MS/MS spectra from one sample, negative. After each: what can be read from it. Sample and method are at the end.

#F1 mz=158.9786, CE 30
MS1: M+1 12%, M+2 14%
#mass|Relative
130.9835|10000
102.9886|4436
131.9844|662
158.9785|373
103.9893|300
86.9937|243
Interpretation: Unassigned. Eluted at 37 s.

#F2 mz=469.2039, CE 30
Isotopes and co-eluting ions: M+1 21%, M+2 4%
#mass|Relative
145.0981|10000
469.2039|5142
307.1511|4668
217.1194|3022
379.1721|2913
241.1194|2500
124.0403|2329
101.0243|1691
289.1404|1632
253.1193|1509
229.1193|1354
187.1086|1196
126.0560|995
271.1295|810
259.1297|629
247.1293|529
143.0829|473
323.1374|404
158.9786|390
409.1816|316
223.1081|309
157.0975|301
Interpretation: Composition C18H33N2O12-; not identified further. Estimated probability 0.99. Eluted at 42 s.
Peaks: m/z 101.0243 C4H5O3-; m/z 124.0403 C6H6NO2-; m/z 126.0560 C6H8NO2-; m/z 143.0829 C6H11N2O2-; m/z 145.0981 C6H13N2O2-; m/z 187.1086 C8H15N2O3-; m/z 217.1194 C9H17N2O4-; m/z 229.1193 C10H17N2O4-; m/z 241.1194 C11H17N2O4-; m/z 247.1293 C10H19N2O5-; m/z 253.1193 C12H17N2O4-; m/z 259.1297 C11H19N2O5-; m/z 271.1295 C12H19N2O5-; m/z 289.1404 C12H21N2O6-; m/z 307.1511 C12H23N2O7-; m/z 379.1721 C15H27N2O9- (C3H6O3 lost); m/z 469.2039 precursor

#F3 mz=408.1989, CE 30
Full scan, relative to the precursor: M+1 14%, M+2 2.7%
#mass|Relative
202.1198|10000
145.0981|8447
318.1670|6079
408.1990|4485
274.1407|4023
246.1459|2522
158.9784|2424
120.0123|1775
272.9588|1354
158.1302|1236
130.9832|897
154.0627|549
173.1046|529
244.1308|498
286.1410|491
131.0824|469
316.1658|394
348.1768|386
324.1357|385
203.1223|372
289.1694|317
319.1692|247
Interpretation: C16H30N3O9-; most likely C16H31N3O9 as [M-H]-. No structure assigned. Likely class: Carboxylic acids and derivatives. Estimated probability 0.96. Eluted at 42 s.
Peaks: m/z 131.0824 C5H11N2O2-; m/z 145.0981 C6H13N2O2-; m/z 154.0627 C6H8N3O2-; m/z 158.1302 C7H16N3O-; m/z 158.9784 CH3O9-; m/z 202.1198 C8H16N3O3-; m/z 244.1308 C10H18N3O4-; m/z 246.1459 C10H20N3O4-; m/z 274.1407 C11H20N3O5-; m/z 286.1410 C12H20N3O5-; m/z 318.1670 C13H24N3O6- (C3H6O3 lost); m/z 408.1990 precursor
Candidates for C16H31N3O9 [M-H]-, with the chance of each: CC(O)C(NCC(=O)C(O)C(O)C(O)CO)C(=O)NC(CCCCN)C(=O)O (in silico), p=0.15; none of these, p=0.85

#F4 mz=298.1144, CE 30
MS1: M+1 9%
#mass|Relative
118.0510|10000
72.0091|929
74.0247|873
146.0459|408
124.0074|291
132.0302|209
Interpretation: Composition C10H20NO9-; not identified further. Estimated probability 0.99. Eluted at 47 s.
Peaks: m/z 72.0091 C2H2NO2-; m/z 74.0247 C2H4NO2-; m/z 118.0510 C4H8NO3-; m/z 146.0459 C5H8NO4-

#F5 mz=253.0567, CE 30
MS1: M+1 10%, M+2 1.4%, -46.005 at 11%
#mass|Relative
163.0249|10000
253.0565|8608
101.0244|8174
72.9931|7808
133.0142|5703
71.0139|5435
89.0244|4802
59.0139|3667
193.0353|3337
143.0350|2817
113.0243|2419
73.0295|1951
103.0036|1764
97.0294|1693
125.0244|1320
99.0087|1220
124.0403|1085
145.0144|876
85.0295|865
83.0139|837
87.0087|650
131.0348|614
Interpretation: Composition C8H13O9-; not identified further. Estimated probability 1.00. Eluted at 47 s.
Peaks: m/z 59.0139 C2H3O2-; m/z 71.0139 C3H3O2-; m/z 72.9931 C2HO3-; m/z 73.0295 C3H5O2-; m/z 83.0139 C4H3O2-; m/z 85.0295 C4H5O2-; m/z 87.0087 C3H3O3-; m/z 89.0244 C3H5O3-; m/z 97.0294 C5H5O2-; m/z 99.0087 C4H3O3-; m/z 101.0244 C4H5O3-; m/z 103.0036 C3H3O4-; m/z 113.0243 C5H5O3-; m/z 125.0244 C6H5O3-; m/z 131.0348 C5H7O4-; m/z 133.0142 C4H5O5-; m/z 143.0350 C6H7O4-; m/z 145.0144 C5H5O5-; m/z 163.0249 C5H7O6- (C3H6O3 lost); m/z 193.0353 C6H9O7- (C2H4O2 lost); m/z 253.0565 precursor

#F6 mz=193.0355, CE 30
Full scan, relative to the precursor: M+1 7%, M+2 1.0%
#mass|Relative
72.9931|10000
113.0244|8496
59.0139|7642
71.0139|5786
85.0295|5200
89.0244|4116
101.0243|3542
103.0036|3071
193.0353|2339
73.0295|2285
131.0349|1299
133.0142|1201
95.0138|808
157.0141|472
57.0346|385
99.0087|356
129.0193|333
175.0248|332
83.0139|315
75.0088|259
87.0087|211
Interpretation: Composition C6H9O7-; not identified further. Likely class: Organooxygen compounds. Estimated probability 1.00. Eluted at 47 s.
Peaks: m/z 59.0139 C2H3O2-; m/z 71.0139 C3H3O2-; m/z 72.9931 C2HO3-; m/z 73.0295 C3H5O2-; m/z 85.0295 C4H5O2-; m/z 89.0244 C3H5O3-; m/z 95.0138 C5H3O2- (CH6O5 lost); m/z 101.0243 C4H5O3- (C2H4O4 lost); m/z 103.0036 C3H3O4- (C3H6O3 lost); m/z 113.0244 C5H5O3- (CH4O4 lost); m/z 131.0349 C5H7O4- (CH2O3 lost); m/z 133.0142 C4H5O5- (C2H4O2 lost); m/z 157.0141 C6H5O5- (2 H2O lost); m/z 193.0353 precursor

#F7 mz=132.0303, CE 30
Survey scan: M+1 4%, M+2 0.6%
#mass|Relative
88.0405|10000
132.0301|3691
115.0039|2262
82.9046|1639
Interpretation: C4H6NO4-; most likely C4H7NO4 as [M-H]-. No structure assigned. Estimated probability 0.98. Eluted at 48 s.
Peaks: m/z 88.0405 C3H6NO2- (CO2 lost); m/z 115.0039 C4H3O4- (NH3 lost); m/z 132.0301 precursor
Candidates for C4H7NO4 [M-H]-, with the chance of each: Aspartic acid, NC(CC(=O)O)C(=O)O, p=0.48; Iminodiacetic acid, O=C(O)CNCC(=O)O, p=0.10; none of these, p=0.42

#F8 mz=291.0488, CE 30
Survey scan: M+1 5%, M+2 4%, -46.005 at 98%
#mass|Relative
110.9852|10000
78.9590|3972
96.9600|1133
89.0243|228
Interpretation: Composition C7H16O10P-; not identified further. Likely class: Organic phosphoric acids and derivatives. Estimated probability 0.99. Eluted at 48 s.
Peaks: m/z 78.9590 O3P-; m/z 110.9852 CH4O4P-

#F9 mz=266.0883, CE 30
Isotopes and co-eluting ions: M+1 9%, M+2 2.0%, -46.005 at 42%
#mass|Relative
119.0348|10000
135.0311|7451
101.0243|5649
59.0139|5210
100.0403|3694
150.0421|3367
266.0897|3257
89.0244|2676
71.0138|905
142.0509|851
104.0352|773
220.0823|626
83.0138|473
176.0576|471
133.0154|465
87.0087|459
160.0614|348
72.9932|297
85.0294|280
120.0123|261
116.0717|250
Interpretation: Composition C9H16NO8-; not identified further. Likely class: Organooxygen compounds. Estimated probability 1.00. Eluted at 50 s.
Peaks: m/z 59.0139 C2H3O2-; m/z 71.0138 C3H3O2-; m/z 83.0138 C4H3O2-; m/z 87.0087 C3H3O3-; m/z 89.0244 C3H5O3-; m/z 100.0403 C4H6NO2-; m/z 101.0243 C4H5O3-; m/z 104.0352 C3H6NO3-; m/z 119.0348 C4H7O4-; m/z 142.0509 C6H8NO3-; m/z 220.0823 C8H14NO6- (CH2O2 lost); m/z 266.0897 precursor

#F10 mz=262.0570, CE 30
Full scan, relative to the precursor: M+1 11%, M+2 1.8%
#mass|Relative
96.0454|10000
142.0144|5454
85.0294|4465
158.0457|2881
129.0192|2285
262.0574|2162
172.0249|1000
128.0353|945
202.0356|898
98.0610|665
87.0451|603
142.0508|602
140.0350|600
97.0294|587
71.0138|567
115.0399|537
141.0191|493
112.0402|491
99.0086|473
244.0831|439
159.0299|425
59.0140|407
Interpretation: C9H12NO8-; most likely C9H13NO8 as [M-H]-. No structure assigned. Estimated probability 0.95. Eluted at 50 s.
Peaks: m/z 59.0140 C2H3O2-; m/z 71.0138 C3H3O2-; m/z 85.0294 C4H5O2-; m/z 87.0451 C4H7O2-; m/z 96.0454 C5H6NO-; m/z 97.0294 C5H5O2-; m/z 98.0610 C5H8NO-; m/z 99.0086 C4H3O3-; m/z 112.0402 C5H6NO2-; m/z 115.0399 C5H7O3-; m/z 128.0353 C5H6NO3-; m/z 129.0192 C5H5O4-; m/z 140.0350 C6H6NO3-; m/z 141.0191 C6H5O4-; m/z 142.0144 C5H4NO4-; m/z 142.0508 C6H8NO3-; m/z 158.0457 C6H8NO4-; m/z 159.0299 C6H7O5-; m/z 172.0249 C6H6NO5- (C3H6O3 lost); m/z 202.0356 C7H8NO6- (C2H4O2 lost); m/z 262.0574 precursor
Candidates for C9H13NO8 [M-H]-, with the chance of each: Ascorbalamic acid, O=C(O)C1CC(O)(C2(O)OCC(O)C2O)C(=O)N1, p=0.27; O=C1NC(=O)C(C2OC(CO)C(O)C(O)C2O)O1, p=0.05; none of these, p=0.68

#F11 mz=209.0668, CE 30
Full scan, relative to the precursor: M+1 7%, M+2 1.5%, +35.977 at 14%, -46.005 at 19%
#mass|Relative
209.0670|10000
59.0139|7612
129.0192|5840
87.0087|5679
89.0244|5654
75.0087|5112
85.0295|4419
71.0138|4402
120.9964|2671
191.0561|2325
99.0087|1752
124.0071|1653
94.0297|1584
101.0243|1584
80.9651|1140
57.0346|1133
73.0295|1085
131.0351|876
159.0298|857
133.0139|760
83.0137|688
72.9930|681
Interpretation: Composition C7H13O7-; not identified further. Estimated probability 1.00. Eluted at 50 s.
Peaks: m/z 57.0346 C3H5O-; m/z 59.0139 C2H3O2-; m/z 71.0138 C3H3O2-; m/z 72.9930 C2HO3-; m/z 73.0295 C3H5O2-; m/z 75.0087 C2H3O3-; m/z 83.0137 C4H3O2-; m/z 85.0295 C4H5O2-; m/z 87.0087 C3H3O3-; m/z 89.0244 C3H5O3-; m/z 99.0087 C4H3O3-; m/z 101.0243 C4H5O3-; m/z 129.0192 C5H5O4- (C2H8O3 lost); m/z 131.0351 C5H7O4- (C2H6O3 lost); m/z 133.0139 C4H5O5- (C3H8O2 lost); m/z 159.0298 C6H7O5- (CH6O2 lost); m/z 191.0561 C7H11O6- (H2O lost); m/z 209.0670 precursor

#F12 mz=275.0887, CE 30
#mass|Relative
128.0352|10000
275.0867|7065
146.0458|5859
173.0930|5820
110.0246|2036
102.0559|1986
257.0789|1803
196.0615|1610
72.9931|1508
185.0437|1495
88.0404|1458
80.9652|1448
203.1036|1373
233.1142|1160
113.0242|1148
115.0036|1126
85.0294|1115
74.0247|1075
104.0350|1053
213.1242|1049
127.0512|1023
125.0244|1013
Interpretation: Composition C10H15N2O7-; not identified further. Likely class: Carboxylic acids and derivatives. Estimated probability 1.00. Eluted at 51 s.
Peaks: m/z 72.9931 C2HO3-; m/z 74.0247 C2H4NO2-; m/z 85.0294 C4H5O2-; m/z 88.0404 C3H6NO2-; m/z 102.0559 C4H8NO2-; m/z 104.0350 C3H6NO3-; m/z 110.0246 C5H4NO2-; m/z 113.0242 C5H5O3-; m/z 115.0036 C4H3O4-; m/z 125.0244 C6H5O3-; m/z 127.0512 C5H7N2O2-; m/z 128.0352 C5H6NO3-; m/z 146.0458 C5H8NO4-; m/z 173.0930 C7H13N2O3-; m/z 196.0615 C9H10NO4- (CH5NO3 lost); m/z 203.1036 C8H15N2O4- (C2O3 lost); m/z 275.0867 precursor

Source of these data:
MS platform: Thermo Scientific Q Exactive Plus
